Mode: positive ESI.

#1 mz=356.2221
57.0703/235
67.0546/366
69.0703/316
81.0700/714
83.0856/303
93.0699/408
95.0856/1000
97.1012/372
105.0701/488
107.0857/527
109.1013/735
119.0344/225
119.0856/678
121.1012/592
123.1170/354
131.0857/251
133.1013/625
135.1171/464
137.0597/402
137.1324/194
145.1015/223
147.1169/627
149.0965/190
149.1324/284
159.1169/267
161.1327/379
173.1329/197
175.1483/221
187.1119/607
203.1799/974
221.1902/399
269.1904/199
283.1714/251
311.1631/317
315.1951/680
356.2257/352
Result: Best ion formula, uncertain: C22H30NO3+. This ion alone may not settle the call. RT = 265 s.
Peak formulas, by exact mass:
- m/z 57.0703 C4H9+
- m/z 67.0546 C5H7+
- m/z 69.0703 C5H9+
- m/z 81.0700 C6H9+
- m/z 83.0856 C6H11+
- m/z 93.0699 C7H9+
- m/z 95.0856 C7H11+
- m/z 97.1012 C7H13+
- m/z 105.0701 C8H9+
- m/z 107.0857 C8H11+
- m/z 109.1013 C8H13+
- m/z 119.0856 C9H11+
- m/z 123.1170 C9H15+
- m/z 135.1171 C10H15+
- m/z 137.0597 C8H9O2+
- m/z 137.1324 C10H17+
- m/z 149.0965 C10H13O+
- m/z 149.1324 C11H17+
- m/z 161.1327 C12H17+
- m/z 173.1329 C13H17+
- m/z 175.1483 C13H19+
- m/z 187.1119 C13H15O+
- m/z 203.1799 C15H23+
- m/z 221.1902 C15H25O+
- m/z 269.1904 C19H25O+ (C3H5NO2 lost)
- m/z 311.1631 C20H23O3+ (C2H7N lost)
- m/z 315.1951 C20H27O3+ (C2H3N lost)
- m/z 356.2257 C22H30NO3+ precursor

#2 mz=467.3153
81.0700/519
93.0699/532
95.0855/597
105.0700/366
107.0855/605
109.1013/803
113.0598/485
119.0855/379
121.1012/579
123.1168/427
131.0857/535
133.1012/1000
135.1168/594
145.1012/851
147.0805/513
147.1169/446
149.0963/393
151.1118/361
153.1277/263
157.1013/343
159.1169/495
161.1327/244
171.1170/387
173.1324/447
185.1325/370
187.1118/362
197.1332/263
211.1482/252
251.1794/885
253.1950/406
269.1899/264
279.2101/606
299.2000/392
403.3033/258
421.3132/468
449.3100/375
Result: Ion formula C30H43O4+; adduct and structure open. RT = 263 s.
Peak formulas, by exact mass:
- m/z 81.0700 C6H9+
- m/z 93.0699 C7H9+
- m/z 95.0855 C7H11+
- m/z 105.0700 C8H9+
- m/z 107.0855 C8H11+
- m/z 109.1013 C8H13+
- m/z 113.0598 C6H9O2+
- m/z 119.0855 C9H11+
- m/z 123.1168 C9H15+
- m/z 135.1168 C10H15+
- m/z 147.0805 C10H11O+
- m/z 149.0963 C10H13O+
- m/z 151.1118 C10H15O+
- m/z 153.1277 C10H17O+
- m/z 157.1013 C12H13+
- m/z 161.1327 C12H17+
- m/z 171.1170 C13H15+
- m/z 173.1324 C13H17+
- m/z 185.1325 C14H17+
- m/z 187.1118 C13H15O+
- m/z 197.1332 C15H17+
- m/z 211.1482 C16H19+
- m/z 251.1794 C19H23+
- m/z 253.1950 C19H25+
- m/z 269.1899 C19H25O+
- m/z 279.2101 C21H27+
- m/z 299.2000 C20H27O2+

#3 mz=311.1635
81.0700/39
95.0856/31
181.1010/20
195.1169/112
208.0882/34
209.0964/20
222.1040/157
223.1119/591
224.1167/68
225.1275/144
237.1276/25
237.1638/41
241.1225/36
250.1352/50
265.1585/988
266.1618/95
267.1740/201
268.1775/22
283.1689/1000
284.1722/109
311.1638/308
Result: Ion formula C20H23O3+; adduct and structure open. RT = 262 s.
Peak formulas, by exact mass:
- m/z 195.1169 C15H15+
- m/z 222.1040 C16H14O+•
- m/z 223.1119 C16H15O+ (C4H8O2 lost)
- m/z 225.1275 C16H17O+ (C4H6O2 lost)
- m/z 237.1638 C18H21+ (C2H2O3 lost)
- m/z 265.1585 C19H21O+ (CH2O2 lost)
- m/z 267.1740 C19H23O+ (CO2 lost)
- m/z 283.1689 C19H23O2+ (CO lost)
- m/z 311.1638 C20H23O3+ precursor

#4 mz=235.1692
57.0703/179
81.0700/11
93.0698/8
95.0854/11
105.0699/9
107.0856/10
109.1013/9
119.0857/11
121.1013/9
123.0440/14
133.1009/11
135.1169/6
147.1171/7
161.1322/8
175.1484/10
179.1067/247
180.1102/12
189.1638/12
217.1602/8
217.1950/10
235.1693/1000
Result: Ion formula C15H23O2+; adduct and structure open. RT = 263 s.
Peak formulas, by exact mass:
- m/z 57.0703 C4H9+
- m/z 81.0700 C6H9+
- m/z 95.0854 C7H11+
- m/z 107.0856 C8H11+
- m/z 119.0857 C9H11+
- m/z 123.0440 C7H7O2+
- m/z 175.1484 C13H19+ (C2H4O2 lost)
- m/z 179.1067 C11H15O2+ (C4H8 lost)
- m/z 189.1638 C14H21+ (CH2O2 lost)
- m/z 235.1693 C15H23O2+ precursor

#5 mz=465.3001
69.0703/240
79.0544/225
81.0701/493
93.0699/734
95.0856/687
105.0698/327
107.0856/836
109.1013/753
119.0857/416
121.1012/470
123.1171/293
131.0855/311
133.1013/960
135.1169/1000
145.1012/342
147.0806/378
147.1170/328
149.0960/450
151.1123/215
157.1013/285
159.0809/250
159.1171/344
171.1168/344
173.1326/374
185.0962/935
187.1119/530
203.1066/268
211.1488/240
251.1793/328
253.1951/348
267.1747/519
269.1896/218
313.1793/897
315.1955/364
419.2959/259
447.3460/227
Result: No annotation. RT = 265 s

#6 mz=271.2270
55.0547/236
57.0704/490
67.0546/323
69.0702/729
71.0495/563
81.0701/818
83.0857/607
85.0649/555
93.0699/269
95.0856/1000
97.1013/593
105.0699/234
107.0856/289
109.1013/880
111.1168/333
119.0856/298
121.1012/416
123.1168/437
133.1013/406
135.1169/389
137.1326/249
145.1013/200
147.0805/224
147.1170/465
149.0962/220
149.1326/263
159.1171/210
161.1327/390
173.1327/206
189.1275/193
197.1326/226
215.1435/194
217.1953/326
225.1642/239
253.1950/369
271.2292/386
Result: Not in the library, but it fragments like FA 18:2;O offset by -26.0157 = -C2H2. So [M+H]+ of C16H30O3. The link is tentative. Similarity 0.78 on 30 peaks. RT = 263 s.
Peak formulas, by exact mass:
- m/z 55.0547 C4H7+
- m/z 57.0704 C4H9+
- m/z 67.0546 C5H7+
- m/z 69.0702 C5H9+
- m/z 71.0495 C4H7O+
- m/z 81.0701 C6H9+
- m/z 83.0857 C6H11+
- m/z 85.0649 C5H9O+
- m/z 93.0699 C7H9+
- m/z 95.0856 C7H11+
- m/z 97.1013 C7H13+
- m/z 105.0699 C8H9+
- m/z 107.0856 C8H11+
- m/z 109.1013 C8H13+
- m/z 111.1168 C8H15+
- m/z 119.0856 C9H11+
- m/z 123.1168 C9H15+
- m/z 135.1169 C10H15+
- m/z 137.1326 C10H17+
- m/z 149.1326 C11H17+
- m/z 173.1327 C13H17+ (C3H14O3 lost)
- m/z 217.1953 C16H25+ (3 H2O lost)
- m/z 271.2292 C16H31O3+ precursor

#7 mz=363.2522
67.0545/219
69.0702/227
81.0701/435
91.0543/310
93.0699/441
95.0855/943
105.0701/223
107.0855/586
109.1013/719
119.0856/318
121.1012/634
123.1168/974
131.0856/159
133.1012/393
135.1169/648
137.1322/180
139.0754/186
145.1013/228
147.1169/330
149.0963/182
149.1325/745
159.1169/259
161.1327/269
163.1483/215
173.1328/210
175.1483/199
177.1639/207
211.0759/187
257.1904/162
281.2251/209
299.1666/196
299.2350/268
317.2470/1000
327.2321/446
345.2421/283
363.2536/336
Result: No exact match. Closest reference: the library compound, CC(=CCO)CCC1C(C)(O)CCC2C(C)(C(=O)O)CCCC12C ([M+H-H2O]+ 321.2424), shifted by +42.0106 (+C2H2O). That gives C22H35O4+. The scaffold is a hypothesis. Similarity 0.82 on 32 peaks. RT = 263 s.
Peak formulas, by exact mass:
- m/z 81.0701 C6H9+
- m/z 91.0543 C7H7+
- m/z 93.0699 C7H9+
- m/z 95.0855 C7H11+
- m/z 105.0701 C8H9+
- m/z 107.0855 C8H11+
- m/z 109.1013 C8H13+
- m/z 119.0856 C9H11+
- m/z 123.1168 C9H15+
- m/z 135.1169 C10H15+
- m/z 137.1322 C10H17+
- m/z 149.0963 C10H13O+
- m/z 149.1325 C11H17+
- m/z 161.1327 C12H17+
- m/z 163.1483 C12H19+
- m/z 173.1328 C13H17+
- m/z 175.1483 C13H19+
- m/z 317.2470 C21H33O2+ (CH2O2 lost)
- m/z 327.2321 C22H31O2+ (2 H2O lost)
- m/z 345.2421 C22H33O3+ (H2O lost)
- m/z 363.2536 C22H35O4+ precursor

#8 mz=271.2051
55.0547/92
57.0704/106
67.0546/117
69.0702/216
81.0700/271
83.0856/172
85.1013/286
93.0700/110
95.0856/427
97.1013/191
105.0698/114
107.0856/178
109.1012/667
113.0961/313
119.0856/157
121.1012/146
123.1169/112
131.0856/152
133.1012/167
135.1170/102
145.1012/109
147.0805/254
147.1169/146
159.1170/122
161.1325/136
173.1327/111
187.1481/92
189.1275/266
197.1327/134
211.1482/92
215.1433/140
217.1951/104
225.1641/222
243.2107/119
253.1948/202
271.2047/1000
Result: Ion formula C19H27O+; adduct and structure open. RT = 266 s.
Peak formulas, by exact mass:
- m/z 55.0547 C4H7+
- m/z 57.0704 C4H9+
- m/z 67.0546 C5H7+
- m/z 69.0702 C5H9+
- m/z 81.0700 C6H9+
- m/z 83.0856 C6H11+
- m/z 85.1013 C6H13+
- m/z 93.0700 C7H9+
- m/z 95.0856 C7H11+
- m/z 97.1013 C7H13+
- m/z 105.0698 C8H9+
- m/z 107.0856 C8H11+
- m/z 109.1012 C8H13+
- m/z 113.0961 C7H13O+
- m/z 119.0856 C9H11+
- m/z 123.1169 C9H15+
- m/z 135.1170 C10H15+
- m/z 147.0805 C10H11O+
- m/z 161.1325 C12H17+
- m/z 173.1327 C13H17+ (C6H10O lost)
- m/z 187.1481 C14H19+ (C5H8O lost)
- m/z 189.1275 C13H17O+ (C6H10 lost)
- m/z 197.1327 C15H17+ (C4H10O lost)
- m/z 211.1482 C16H19+ (C3H8O lost)
- m/z 215.1433 C15H19O+ (C4H8 lost)
- m/z 217.1951 C16H25+ (C3H2O lost)
- m/z 225.1641 C17H21+ (C2H6O lost)
- m/z 243.2107 C18H27+ (CO lost)
- m/z 253.1948 C19H25+ (H2O lost)
- m/z 271.2047 C19H27O+ precursor

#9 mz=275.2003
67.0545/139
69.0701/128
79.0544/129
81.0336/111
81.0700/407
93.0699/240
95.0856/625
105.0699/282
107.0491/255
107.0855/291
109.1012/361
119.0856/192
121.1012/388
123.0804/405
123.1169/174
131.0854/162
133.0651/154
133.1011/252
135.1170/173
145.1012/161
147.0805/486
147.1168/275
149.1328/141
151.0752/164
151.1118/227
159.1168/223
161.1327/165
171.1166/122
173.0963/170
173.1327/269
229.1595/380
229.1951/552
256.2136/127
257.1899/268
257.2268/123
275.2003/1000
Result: Ion formula C18H27O2+; adduct and structure open. RT = 265 s.
Peak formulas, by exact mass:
- m/z 67.0545 C5H7+
- m/z 69.0701 C5H9+
- m/z 79.0544 C6H7+
- m/z 81.0336 C5H5O+
- m/z 81.0700 C6H9+
- m/z 93.0699 C7H9+
- m/z 95.0856 C7H11+
- m/z 105.0699 C8H9+
- m/z 107.0491 C7H7O+
- m/z 107.0855 C8H11+
- m/z 109.1012 C8H13+
- m/z 119.0856 C9H11+
- m/z 123.0804 C8H11O+
- m/z 123.1169 C9H15+
- m/z 133.0651 C9H9O+
- m/z 135.1170 C10H15+
- m/z 147.0805 C10H11O+
- m/z 149.1328 C11H17+
- m/z 151.0752 C9H11O2+
- m/z 151.1118 C10H15O+
- m/z 161.1327 C12H17+
- m/z 171.1166 C13H15+
- m/z 173.0963 C12H13O+
- m/z 173.1327 C13H17+
- m/z 229.1595 C16H21O+ (C2H6O lost)
- m/z 229.1951 C17H25+ (CH2O2 lost)
- m/z 257.1899 C18H25O+ (H2O lost)
- m/z 275.2003 C18H27O2+ precursor

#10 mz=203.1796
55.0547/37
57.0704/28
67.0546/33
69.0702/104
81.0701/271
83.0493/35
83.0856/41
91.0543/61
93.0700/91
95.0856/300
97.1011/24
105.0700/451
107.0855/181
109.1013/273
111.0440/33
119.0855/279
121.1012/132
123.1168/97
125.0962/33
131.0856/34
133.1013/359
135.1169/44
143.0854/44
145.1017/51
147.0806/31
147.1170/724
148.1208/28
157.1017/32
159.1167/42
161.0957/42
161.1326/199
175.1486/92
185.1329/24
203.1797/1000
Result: Ion formula C15H23+; adduct and structure open. RT = 265 s.
Peak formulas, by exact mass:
- m/z 55.0547 C4H7+
- m/z 67.0546 C5H7+
- m/z 69.0702 C5H9+
- m/z 81.0701 C6H9+
- m/z 83.0856 C6H11+
- m/z 91.0543 C7H7+
- m/z 93.0700 C7H9+
- m/z 95.0856 C7H11+
- m/z 105.0700 C8H9+ (C7H14 lost)
- m/z 107.0855 C8H11+ (C7H12 lost)
- m/z 109.1013 C8H13+ (C7H10 lost)
- m/z 119.0855 C9H11+ (C6H12 lost)
- m/z 123.1168 C9H15+ (C6H8 lost)
- m/z 135.1169 C10H15+ (C5H8 lost)
- m/z 161.1326 C12H17+ (C3H6 lost)
- m/z 175.1486 C13H19+ (C2H4 lost)
- m/z 203.1797 C15H23+ precursor

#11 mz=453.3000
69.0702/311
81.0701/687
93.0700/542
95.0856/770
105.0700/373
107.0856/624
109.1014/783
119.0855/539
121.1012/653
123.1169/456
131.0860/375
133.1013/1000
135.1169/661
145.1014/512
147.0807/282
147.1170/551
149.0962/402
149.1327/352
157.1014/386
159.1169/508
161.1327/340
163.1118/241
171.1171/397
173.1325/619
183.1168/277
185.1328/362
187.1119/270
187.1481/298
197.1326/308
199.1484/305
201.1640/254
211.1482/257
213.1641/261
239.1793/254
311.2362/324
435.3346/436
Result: Best ion formula, uncertain: C29H41O4+. RT = 264 s.
Peak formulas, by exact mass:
- m/z 69.0702 C5H9+
- m/z 81.0701 C6H9+
- m/z 93.0700 C7H9+
- m/z 95.0856 C7H11+
- m/z 105.0700 C8H9+
- m/z 107.0856 C8H11+
- m/z 109.1014 C8H13+
- m/z 119.0855 C9H11+
- m/z 123.1169 C9H15+
- m/z 135.1169 C10H15+
- m/z 147.0807 C10H11O+
- m/z 149.0962 C10H13O+
- m/z 149.1327 C11H17+
- m/z 157.1014 C12H13+
- m/z 161.1327 C12H17+
- m/z 163.1118 C11H15O+
- m/z 171.1171 C13H15+
- m/z 173.1325 C13H17+
- m/z 183.1168 C14H15+
- m/z 185.1328 C14H17+
- m/z 187.1119 C13H15O+
- m/z 187.1481 C14H19+
- m/z 197.1326 C15H17+
- m/z 199.1484 C15H19+
- m/z 201.1640 C15H21+
- m/z 211.1482 C16H19+
- m/z 213.1641 C16H21+
- m/z 239.1793 C18H23+
- m/z 311.2362 C22H31O+

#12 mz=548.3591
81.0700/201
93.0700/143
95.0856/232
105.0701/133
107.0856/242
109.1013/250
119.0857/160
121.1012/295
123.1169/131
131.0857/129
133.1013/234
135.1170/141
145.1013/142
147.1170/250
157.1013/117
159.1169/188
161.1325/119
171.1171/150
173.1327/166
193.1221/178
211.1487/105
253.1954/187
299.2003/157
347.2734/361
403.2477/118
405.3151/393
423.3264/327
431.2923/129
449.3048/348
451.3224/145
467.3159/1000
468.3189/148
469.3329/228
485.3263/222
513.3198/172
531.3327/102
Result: Likely formula C31H46O7 ([M+NH4]+, ion C31H50NO7+). RT = 267 s.
Peak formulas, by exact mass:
- m/z 81.0700 C6H9+
- m/z 93.0700 C7H9+
- m/z 95.0856 C7H11+
- m/z 105.0701 C8H9+
- m/z 107.0856 C8H11+
- m/z 109.1013 C8H13+
- m/z 119.0857 C9H11+
- m/z 123.1169 C9H15+
- m/z 135.1170 C10H15+
- m/z 157.1013 C12H13+
- m/z 161.1325 C12H17+
- m/z 171.1171 C13H15+
- m/z 173.1327 C13H17+
- m/z 193.1221 C12H17O2+
- m/z 211.1487 C16H19+
- m/z 253.1954 C19H25+
- m/z 299.2003 C20H27O2+
- m/z 403.2477 C24H35O5+
- m/z 405.3151 C29H41O+
- m/z 423.3264 C29H43O2+
- m/z 449.3048 C30H41O3+ (CH9NO4 lost)
- m/z 451.3224 C30H43O3+ (CH7NO4 lost)
- m/z 467.3159 C30H43O4+ (CH7NO3 lost)
- m/z 469.3329 C30H45O4+ (CH5NO3 lost)
- m/z 485.3263 C30H45O5+ (CH5NO2 lost)
- m/z 513.3198 C31H45O6+ (H2O + NH3 lost)
- m/z 531.3327 C31H47O7+ (NH3 lost)

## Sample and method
Source given for the study: environmental samples
Instrument: Q Exactive
Preparation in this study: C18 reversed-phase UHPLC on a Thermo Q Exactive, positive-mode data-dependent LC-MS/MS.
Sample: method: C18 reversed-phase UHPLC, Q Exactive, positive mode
Study: EMP 500 Metabolomics
